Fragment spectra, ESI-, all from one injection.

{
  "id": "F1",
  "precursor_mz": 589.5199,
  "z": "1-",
  "peakList": [[61.9870, 159], [92.0739, 93], [255.2342, 61, "C16H31O2-"], [271.3365, 33], [283.2653, 999, "C18H35O2-"], [284.2687, 206], [295.0294, 34], [373.7794, 35], [488.5293, 37], [577.7238, 37], [589.5198, 367, "C36H70NaO4- (precursor)"]]
}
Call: Ion formula C36H70NaO4-; adduct and structure open. Another ion of the same compound would help confirm this. Elutes at 10.3 min. CE 24.

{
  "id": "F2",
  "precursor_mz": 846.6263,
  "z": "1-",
  "peakList": [[59.0126, 97], [148.8648, 85], [222.8943, 78], [281.2489, 999, "C18H33O2-"], [282.2523, 255], [283.2660, 283], [772.5826, 182], [773.5754, 111, "C46H80NO6P-•"]]
}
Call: C46H89NO10P-; most likely C44H86NO8P as [M+CH3COO]-. No structure assigned. Likely class: Glycerophospholipids. Elutes at 9.6 min. CE 24.

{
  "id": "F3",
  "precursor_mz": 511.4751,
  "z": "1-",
  "peakList": [[65.0497, 139], [92.0746, 310], [255.2344, 999, "C16H31O2-"], [457.7549, 198]]
}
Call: Ion formula C32H63O4-; adduct and structure open. Elutes at 9.1 min. CE 24.

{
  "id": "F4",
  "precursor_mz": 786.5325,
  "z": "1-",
  "peakList": [[59.8959, 534], [92.0731, 591], [152.9947, 815], [189.8162, 557], [210.8270, 536], [253.0648, 527, "C12H14O4P-"], [281.2480, 999], [283.2647, 803, "C18H35O2-"], [365.9159, 602], [482.8326, 598], [602.7936, 626], [699.4967, 748, "C39H72O8P- (loss of C3H5NO2)"]]
}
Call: phosphatidylserine; PS 18:1_18:1; C42H78NO10P; [M-H]-. Double-bond positions are not determined. Elutes at 9.2 min. CE 24.

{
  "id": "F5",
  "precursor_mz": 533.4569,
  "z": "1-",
  "peakList": [[59.0123, 92], [92.0739, 169], [122.1597, 87], [135.8503, 92], [255.2333, 999, "C16H31O2-"], [256.2363, 206], [389.2558, 102], [533.4562, 473, "C32H62NaO4- (precursor)"]]
}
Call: Ion formula C32H62NaO4-; adduct and structure open. Another ion of the same compound would help confirm this. Elutes at 9.1 min. CE 24.

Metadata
Organism or sample type: Homo sapiens
Mass spectrometer: Thermo Q Exactive Orbitrap
Strain: mobilized peripheral blood CD34+ cells
Material: cultured cells
This injection: chromatography: Reversed phase; ACQUITY UPLC HSS T3 (150 x 2.1mm,1.8um); group: mPB-CD34+
Title: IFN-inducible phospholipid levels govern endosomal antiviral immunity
